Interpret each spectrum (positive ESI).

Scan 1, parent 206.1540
ion 105.0696: 100 "C8H9+"; ion 103.0563: 15; ion 102.0546: 11; ion 180.9450: 11; ion 116.0613: 10; ion 79.0545: 9 "C6H7+"; ion 89.9389: 9; ion 105.0339: 9 "C7H5O+"; ion 121.0293: 9; ion 96.0510: 8; ion 115.9435: 8; ion 117.0700: 8 "C9H9+ (C4H11NO lost)"; ion 124.9206: 7; ion 126.9505: 7; ion 106.0729: 6; ion 141.9683: 6; ion 147.9027: 6; ion 161.0556: 6; ion 173.9287: 6; ion 103.0792: 6; ion 137.9635: 6; ion 119.9740: 5; ion 139.0771: 5; ion 138.9716: 5; ion 200.8722: 4; ion 84.9577: 4; ion 176.0243: 4
-> Composition C13H20NO+; not identified further. (p = 0.92). Observed at 1.9 min.

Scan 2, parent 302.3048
ion 302.3045: 100 "precursor"; ion 284.2933: 16 "C18H38NO+ (H2O lost)"; ion 88.0761: 7 "C4H10NO+"; ion 106.0863: 6 "C4H12NO2+"; ion 258.2797: 6 "C16H36NO+ (C2H4O lost)"; ion 102.0904: 4 "C5H12NO+"; ion 285.2997: 4; ion 240.2701: 3 "C16H34N+ (C2H6O2 lost)"; ion 201.1615: 2; ion 269.9330: 2; ion 143.0860: 2; ion 257.1522: 2; ion 148.9004: 2; ion 93.0724: 2; ion 201.8453: 2; ion 285.1816: 2; ion 268.1073: 2; ion 233.1541: 1; ion 85.1136: 1; ion 159.0338: 1; ion 258.3205: 1; ion 281.8881: 1; ion 254.8717: 1; ion 174.9132: 1; ion 161.1363: 1; ion 50.9204: 1; ion 185.1024: 1; ion 173.0935: 1
-> Composition C18H40NO2+; not identified further. (p = 0.96). Observed at 5.9 min.
Structure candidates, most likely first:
stearic acid, CCCCCCCCCCCCCCCCCC(=O)O as [M+NH4]+, p=0.15
2,2'-(Tetradecylimino)diethanol, CCCCCCCCCCCCCCN(CCO)CCO as [M+H]+, p=0.05
something else, p=0.80

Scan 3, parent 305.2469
ion 201.1642: 100 "C15H21+"; ion 159.1169: 34 "C12H15+"; ion 287.2403: 32 "C20H31O+ (H2O lost)"; ion 145.1014: 25 "C11H13+"; ion 119.0840: 21 "C9H11+"; ion 135.0777: 19; ion 199.1484: 18; ion 95.0850: 18 "C7H11+"; ion 189.1623: 17 "C14H21+"; ion 175.1474: 17 "C13H19+"; ion 83.0866: 16 "C6H11+"; ion 183.0907: 16; ion 233.0300: 16; ion 214.1658: 15; ion 107.0855: 15 "C8H11+"; ion 259.1005: 15; ion 235.8940: 14; ion 185.1357: 14; ion 213.1626: 14; ion 260.1799: 14; ion 143.0922: 13; ion 154.1315: 13; ion 171.1162: 13; ion 186.1344: 13; ion 135.1185: 13 "C10H15+"; ion 177.1643: 13 "C13H21+"; ion 193.0947: 13; ion 109.0991: 12
-> Composition C20H33O2+; not identified further. (p = 0.99). Observed at 9.8 min.

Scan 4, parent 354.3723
ion 354.3721: 100 "precursor"; ion 284.2954: 66 "C18H38NO+ (C5H10 lost)"; ion 285.2953: 20; ion 116.1082: 7 "C6H14NO+"; ion 97.1000: 5 "C7H13+"; ion 96.0803: 4 "C6H10N+"; ion 258.1604: 4; ion 95.0911: 4; ion 83.0865: 4 "C6H11+"; ion 293.1518: 3; ion 349.8593: 3; ion 111.0855: 3; ion 125.1118: 3; ion 158.1494: 3; ion 91.0546: 3; ion 109.1014: 3 "C8H13+"; ion 153.0917: 3; ion 113.0784: 3; ion 149.1358: 3; ion 121.0980: 3; ion 271.2049: 3; ion 130.1225: 3 "C7H16NO+"; ion 145.1030: 3; ion 172.1655: 3; ion 205.1634: 3; ion 295.2588: 3; ion 120.0960: 3; ion 161.1565: 3
-> Likely formula C23H47NO ([M+H]+, ion C23H48NO+). (p = 0.97). Observed at 9.9 min.

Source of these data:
Source given for the study: environmental samples
Acquired on: maXis
Preparation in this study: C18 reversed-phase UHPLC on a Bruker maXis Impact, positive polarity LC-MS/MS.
Setting: cave
Material: bacterial isolate
Title: Cave Bacteria Metabolic Profiling
MassIVE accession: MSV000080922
